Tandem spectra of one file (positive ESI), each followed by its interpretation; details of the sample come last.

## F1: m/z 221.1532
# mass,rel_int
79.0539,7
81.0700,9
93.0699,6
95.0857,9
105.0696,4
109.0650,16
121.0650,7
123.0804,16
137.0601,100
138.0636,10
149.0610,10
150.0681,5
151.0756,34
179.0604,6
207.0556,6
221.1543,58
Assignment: Composition C14H21O2+; not identified further. tR 1754 s.
Peak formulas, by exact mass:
79.0539: C6H7+
81.0700: C6H9+
93.0699: C7H9+
95.0857: C7H11+
105.0696: C8H9+
109.0650: C7H9O+
121.0650: C8H9O+
123.0804: C8H11O+ loss of C6H10O
137.0601: C8H9O2+ loss of C6H12
149.0610: C9H9O2+ loss of C5H12
151.0756: C9H11O2+ loss of C5H10
221.1543: C14H21O2+ precursor

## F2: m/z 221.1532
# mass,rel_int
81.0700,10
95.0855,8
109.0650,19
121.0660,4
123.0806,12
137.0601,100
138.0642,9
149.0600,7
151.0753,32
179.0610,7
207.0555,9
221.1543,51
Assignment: Composition C14H21O2+; not identified further. tR 1755 s.
Peak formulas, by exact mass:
81.0700: C6H9+
95.0855: C7H11+
109.0650: C7H9O+
121.0660: C8H9O+
123.0806: C8H11O+ loss of C6H10O
137.0601: C8H9O2+ loss of C6H12
149.0600: C9H9O2+ loss of C5H12
151.0753: C9H11O2+ loss of C5H10
221.1543: C14H21O2+ precursor

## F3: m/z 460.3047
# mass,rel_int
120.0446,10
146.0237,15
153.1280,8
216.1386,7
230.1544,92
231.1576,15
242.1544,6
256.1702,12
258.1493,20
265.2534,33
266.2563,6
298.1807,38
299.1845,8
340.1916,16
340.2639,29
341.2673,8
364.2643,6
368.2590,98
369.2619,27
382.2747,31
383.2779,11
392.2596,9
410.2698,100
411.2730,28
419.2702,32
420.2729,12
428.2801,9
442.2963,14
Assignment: Composition C27H42NO5+; not identified further. tR 1756 s.
Peak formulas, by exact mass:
120.0446: C7H6NO+
153.1280: C10H17O+
216.1386: C14H18NO+
230.1544: C15H20NO+
242.1544: C16H20NO+
256.1702: C17H22NO+
258.1493: C16H20NO2+
265.2534: C18H33O+
298.1807: C19H24NO2+
340.2639: C23H34NO+
364.2643: C25H34NO+ loss of C2H8O4
368.2590: C24H34NO2+ loss of C3H8O3
382.2747: C25H36NO2+ loss of C2H6O3
392.2596: C26H34NO2+ loss of CH8O3
410.2698: C26H36NO3+ loss of CH6O2
428.2801: C26H38NO4+ loss of CH4O
442.2963: C27H40NO4+ loss of H2O

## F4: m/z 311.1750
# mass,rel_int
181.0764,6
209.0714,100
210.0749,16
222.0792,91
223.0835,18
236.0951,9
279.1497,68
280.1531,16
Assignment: Composition C19H23N2O2+; not identified further. tR 1759 s.
Peak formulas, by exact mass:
181.0764: C12H9N2+
209.0714: C13H9N2O+
222.0792: C14H10N2O+•
279.1497: C18H19N2O+ loss of CH4O

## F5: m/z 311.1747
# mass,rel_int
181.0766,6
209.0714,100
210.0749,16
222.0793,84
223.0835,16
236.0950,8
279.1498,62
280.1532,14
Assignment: Likely formula C19H22N2O2 ([M+H]+, ion C19H23N2O2+). tR 1762 s.
Peak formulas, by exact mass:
181.0766: C12H9N2+
209.0714: C13H9N2O+
222.0793: C14H10N2O+•
279.1498: C18H19N2O+ loss of CH4O

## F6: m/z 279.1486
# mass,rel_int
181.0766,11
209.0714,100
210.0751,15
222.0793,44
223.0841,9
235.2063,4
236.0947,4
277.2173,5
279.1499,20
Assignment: Best ion formula, uncertain: C18H19N2O+. tR 1763 s.
Peak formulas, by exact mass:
181.0766: C12H9N2+ loss of C6H10O
209.0714: C13H9N2O+ loss of C5H10
222.0793: C14H10N2O+•
279.1499: C18H19N2O+ precursor

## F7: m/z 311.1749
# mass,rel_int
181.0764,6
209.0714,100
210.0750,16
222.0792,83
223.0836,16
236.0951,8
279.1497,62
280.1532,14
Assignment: Likely formula C19H22N2O2 ([M+H]+, ion C19H23N2O2+). tR 1763 s.
Peak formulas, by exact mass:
181.0764: C12H9N2+
209.0714: C13H9N2O+
222.0792: C14H10N2O+•
279.1497: C18H19N2O+ loss of CH4O

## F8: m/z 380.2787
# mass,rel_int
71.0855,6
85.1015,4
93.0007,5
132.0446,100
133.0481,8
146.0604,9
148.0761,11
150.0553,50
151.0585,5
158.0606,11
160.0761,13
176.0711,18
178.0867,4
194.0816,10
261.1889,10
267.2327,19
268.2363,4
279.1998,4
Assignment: Likely formula C22H37NO4 ([M+H]+, ion C22H38NO4+). Likely class: Benzene and substituted derivatives. tR 1765 s.
Peak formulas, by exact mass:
71.0855: C5H11+
85.1015: C6H13+
132.0446: C8H6NO+
146.0604: C9H8NO+
148.0761: C9H10NO+
150.0553: C8H8NO2+
158.0606: C10H8NO+
160.0761: C10H10NO+
176.0711: C10H10NO2+
178.0867: C10H12NO2+
194.0816: C10H12NO3+
267.2327: C17H31O2+
Ranked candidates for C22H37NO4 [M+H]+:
CCCCCCCCCCCCOCC(O)CNc1ccccc1C(=O)O (in silico): 0.11
something else: 0.89

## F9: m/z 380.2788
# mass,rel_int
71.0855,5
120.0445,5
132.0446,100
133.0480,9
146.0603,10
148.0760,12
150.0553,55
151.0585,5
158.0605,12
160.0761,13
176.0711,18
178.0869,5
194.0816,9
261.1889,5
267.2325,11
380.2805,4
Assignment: Likely formula C22H37NO4 ([M+H]+, ion C22H38NO4+). Likely class: Benzene and substituted derivatives. tR 1767 s.
Peak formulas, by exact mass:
71.0855: C5H11+
120.0445: C7H6NO+
132.0446: C8H6NO+
146.0603: C9H8NO+
148.0760: C9H10NO+
150.0553: C8H8NO2+
158.0605: C10H8NO+
160.0761: C10H10NO+
176.0711: C10H10NO2+
178.0869: C10H12NO2+
194.0816: C10H12NO3+
267.2325: C17H31O2+
380.2805: C22H38NO4+ precursor
Ranked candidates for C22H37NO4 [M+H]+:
CCCCCCCCCCCCOCC(O)CNc1ccccc1C(=O)O (in silico): 0.11
something else: 0.89

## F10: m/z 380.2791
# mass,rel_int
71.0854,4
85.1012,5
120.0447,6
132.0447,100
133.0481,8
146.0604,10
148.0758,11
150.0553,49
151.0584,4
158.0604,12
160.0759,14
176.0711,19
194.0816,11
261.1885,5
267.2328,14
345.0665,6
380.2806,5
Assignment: Likely formula C22H37NO4 ([M+H]+, ion C22H38NO4+). Likely class: Benzene and substituted derivatives. tR 1769 s.
Peak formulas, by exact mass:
71.0854: C5H11+
85.1012: C6H13+
120.0447: C7H6NO+
132.0447: C8H6NO+
146.0604: C9H8NO+
148.0758: C9H10NO+
150.0553: C8H8NO2+
158.0604: C10H8NO+
160.0759: C10H10NO+
176.0711: C10H10NO2+
194.0816: C10H12NO3+
267.2328: C17H31O2+
380.2806: C22H38NO4+ precursor
Ranked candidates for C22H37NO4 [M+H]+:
CCCCCCCCCCCCOCC(O)CNc1ccccc1C(=O)O (in silico): 0.11
something else: 0.89

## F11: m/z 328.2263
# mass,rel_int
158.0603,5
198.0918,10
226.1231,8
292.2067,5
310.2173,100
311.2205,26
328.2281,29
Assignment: Likely formula C21H29NO2 ([M+H]+, ion C21H30NO2+). tR 1779 s.
Peak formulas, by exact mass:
158.0603: C10H8NO+
198.0918: C13H12NO+
226.1231: C15H16NO+
292.2067: C21H26N+ loss of 2 H2O
310.2173: C21H28NO+ loss of H2O
328.2281: C21H30NO2+ precursor

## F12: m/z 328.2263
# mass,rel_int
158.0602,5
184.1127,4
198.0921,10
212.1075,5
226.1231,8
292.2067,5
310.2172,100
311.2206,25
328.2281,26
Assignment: Likely formula C21H29NO2 ([M+H]+, ion C21H30NO2+). tR 1780 s.
Peak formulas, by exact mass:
158.0602: C10H8NO+
184.1127: C13H14N+
198.0921: C13H12NO+
212.1075: C14H14NO+
226.1231: C15H16NO+
292.2067: C21H26N+ loss of 2 H2O
310.2172: C21H28NO+ loss of H2O
328.2281: C21H30NO2+ precursor

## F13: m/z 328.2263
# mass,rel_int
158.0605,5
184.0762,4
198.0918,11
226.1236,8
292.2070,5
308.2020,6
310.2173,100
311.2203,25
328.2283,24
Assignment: Likely formula C21H29NO2 ([M+H]+, ion C21H30NO2+). tR 1783 s.
Peak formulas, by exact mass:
158.0605: C10H8NO+
184.0762: C12H10NO+
198.0918: C13H12NO+
226.1236: C15H16NO+
292.2070: C21H26N+ loss of 2 H2O
310.2173: C21H28NO+ loss of H2O
328.2283: C21H30NO2+ precursor

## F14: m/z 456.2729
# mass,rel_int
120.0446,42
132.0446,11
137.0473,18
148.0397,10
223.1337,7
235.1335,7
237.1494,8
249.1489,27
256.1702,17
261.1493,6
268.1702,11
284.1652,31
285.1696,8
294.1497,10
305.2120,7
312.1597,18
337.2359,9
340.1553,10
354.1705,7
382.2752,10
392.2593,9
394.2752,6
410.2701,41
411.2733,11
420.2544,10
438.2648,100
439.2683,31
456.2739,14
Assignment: Composition C27H38NO5+; not identified further. Likely class: Benzene and substituted derivatives. tR 1784 s.
Peak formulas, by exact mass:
120.0446: C7H6NO+
132.0446: C8H6NO+
137.0473: C7H7NO2+•
148.0397: C8H6NO2+
223.1337: C13H19O3+
235.1335: C14H19O3+
237.1494: C14H21O3+
249.1489: C15H21O3+
256.1702: C17H22NO+
261.1493: C16H21O3+
268.1702: C18H22NO+
284.1652: C18H22NO2+
294.1497: C19H20NO2+
305.2120: C19H29O3+
312.1597: C19H22NO3+
337.2359: C20H33O4+
340.1553: C20H22NO4+
354.1705: C21H24NO4+
382.2752: C25H36NO2+ loss of C2H2O3
392.2593: C26H34NO2+ loss of CH2O2 + H2O
394.2752: C26H36NO2+ loss of CH2O3
410.2701: C26H36NO3+ loss of CH2O2
420.2544: C27H34NO3+ loss of 2 H2O
438.2648: C27H36NO4+ loss of H2O
456.2739: C27H38NO5+ precursor

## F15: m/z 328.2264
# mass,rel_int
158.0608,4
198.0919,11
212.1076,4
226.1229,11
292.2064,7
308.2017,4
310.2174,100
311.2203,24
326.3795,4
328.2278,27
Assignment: Likely formula C21H29NO2 ([M+H]+, ion C21H30NO2+). tR 1785 s.
Peak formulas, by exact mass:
158.0608: C10H8NO+
198.0919: C13H12NO+
212.1076: C14H14NO+
226.1229: C15H16NO+
292.2064: C21H26N+ loss of 2 H2O
310.2174: C21H28NO+ loss of H2O
328.2278: C21H30NO2+ precursor

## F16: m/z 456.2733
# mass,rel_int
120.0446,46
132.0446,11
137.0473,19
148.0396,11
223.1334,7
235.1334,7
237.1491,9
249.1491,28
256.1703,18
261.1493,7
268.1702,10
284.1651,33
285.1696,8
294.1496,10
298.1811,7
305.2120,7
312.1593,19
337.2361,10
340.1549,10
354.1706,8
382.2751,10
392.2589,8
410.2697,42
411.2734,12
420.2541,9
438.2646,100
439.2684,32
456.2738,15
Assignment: Composition C27H38NO5+; not identified further. Likely class: Benzene and substituted derivatives. tR 1786 s.
Peak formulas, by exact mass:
120.0446: C7H6NO+
132.0446: C8H6NO+
137.0473: C7H7NO2+•
148.0396: C8H6NO2+
223.1334: C13H19O3+
235.1334: C14H19O3+
237.1491: C14H21O3+
249.1491: C15H21O3+
256.1703: C17H22NO+
261.1493: C16H21O3+
268.1702: C18H22NO+
284.1651: C18H22NO2+
294.1496: C19H20NO2+
298.1811: C19H24NO2+
305.2120: C19H29O3+
312.1593: C19H22NO3+
337.2361: C20H33O4+
340.1549: C20H22NO4+
354.1706: C21H24NO4+
382.2751: C25H36NO2+ loss of C2H2O3
392.2589: C26H34NO2+ loss of CH2O2 + H2O
410.2697: C26H36NO3+ loss of CH2O2
420.2541: C27H34NO3+ loss of 2 H2O
438.2646: C27H36NO4+ loss of H2O
456.2738: C27H38NO5+ precursor

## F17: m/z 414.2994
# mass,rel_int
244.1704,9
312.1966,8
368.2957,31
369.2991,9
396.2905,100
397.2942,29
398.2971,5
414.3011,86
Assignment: Composition C26H40NO3+; not identified further. tR 1787 s.
Peak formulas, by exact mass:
244.1704: C16H22NO+
312.1966: C20H26NO2+
368.2957: C25H38NO+ loss of CH2O2
396.2905: C26H38NO2+ loss of H2O
414.3011: C26H40NO3+ precursor

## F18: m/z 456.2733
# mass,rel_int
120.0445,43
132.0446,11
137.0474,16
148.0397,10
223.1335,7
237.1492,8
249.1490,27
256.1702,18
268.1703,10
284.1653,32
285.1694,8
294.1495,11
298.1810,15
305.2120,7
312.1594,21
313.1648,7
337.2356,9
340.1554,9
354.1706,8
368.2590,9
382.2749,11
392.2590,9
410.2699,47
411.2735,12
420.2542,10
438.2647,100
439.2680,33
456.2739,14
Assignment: Composition C27H38NO5+; not identified further. Likely class: Benzene and substituted derivatives. tR 1788 s.
Peak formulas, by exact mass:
120.0445: C7H6NO+
132.0446: C8H6NO+
137.0474: C7H7NO2+•
148.0397: C8H6NO2+
223.1335: C13H19O3+
237.1492: C14H21O3+
249.1490: C15H21O3+
256.1702: C17H22NO+
268.1703: C18H22NO+
284.1653: C18H22NO2+
294.1495: C19H20NO2+
298.1810: C19H24NO2+
305.2120: C19H29O3+
312.1594: C19H22NO3+
340.1554: C20H22NO4+
354.1706: C21H24NO4+
368.2590: C24H34NO2+ loss of C3H4O3
382.2749: C25H36NO2+ loss of C2H2O3
392.2590: C26H34NO2+ loss of CH2O2 + H2O
410.2699: C26H36NO3+ loss of CH2O2
420.2542: C27H34NO3+ loss of 2 H2O
438.2647: C27H36NO4+ loss of H2O
456.2739: C27H38NO5+ precursor

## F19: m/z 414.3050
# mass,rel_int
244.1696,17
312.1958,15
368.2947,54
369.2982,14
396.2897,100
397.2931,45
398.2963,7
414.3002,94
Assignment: No annotation. tR 1790 s.

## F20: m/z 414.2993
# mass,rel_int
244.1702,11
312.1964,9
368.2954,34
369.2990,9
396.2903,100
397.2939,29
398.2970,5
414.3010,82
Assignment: Composition C26H40NO3+; not identified further. tR 1802 s.
Peak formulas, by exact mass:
244.1702: C16H22NO+
312.1964: C20H26NO2+
368.2954: C25H38NO+ loss of CH2O2
396.2903: C26H38NO2+ loss of H2O
414.3010: C26H40NO3+ precursor

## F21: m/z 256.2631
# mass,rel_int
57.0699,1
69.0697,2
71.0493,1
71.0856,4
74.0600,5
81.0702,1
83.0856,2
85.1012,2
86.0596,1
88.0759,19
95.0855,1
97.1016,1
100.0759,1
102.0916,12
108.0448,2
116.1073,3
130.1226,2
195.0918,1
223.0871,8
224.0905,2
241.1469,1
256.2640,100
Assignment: C16H33NO, seen as [M+H]+. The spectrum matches Palmitamide, C(N)(=O)CCCCCCCCCCCCCCC (MSI level 2). Branching and double-bond position are not determined by this spectrum. (Lipids and lipid-like molecules > Fatty Acyls). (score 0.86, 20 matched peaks). tR 1803 s.
Peak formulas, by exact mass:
57.0699: C4H9+
69.0697: C5H9+
71.0493: C4H7O+
71.0856: C5H11+
74.0600: C3H8NO+
81.0702: C6H9+
83.0856: C6H11+
85.1012: C6H13+
86.0596: C4H8NO+
88.0759: C4H10NO+
97.1016: C7H13+
100.0759: C5H10NO+
102.0916: C5H12NO+
116.1073: C6H14NO+
130.1226: C7H16NO+
256.2640: C16H34NO+ precursor

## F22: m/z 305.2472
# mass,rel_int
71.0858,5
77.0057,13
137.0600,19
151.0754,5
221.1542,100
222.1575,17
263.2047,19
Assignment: Composition C20H33O2+; not identified further. tR 1804 s.
Peak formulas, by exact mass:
71.0858: C5H11+
137.0600: C8H9O2+
151.0754: C9H11O2+
221.1542: C14H21O2+ loss of C6H12

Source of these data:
Organism or sample type: Pseudomonas aurantiaca
Instrument: maXis
Preparation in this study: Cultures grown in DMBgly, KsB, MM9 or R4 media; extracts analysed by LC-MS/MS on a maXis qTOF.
Strain: PB-St2
Project: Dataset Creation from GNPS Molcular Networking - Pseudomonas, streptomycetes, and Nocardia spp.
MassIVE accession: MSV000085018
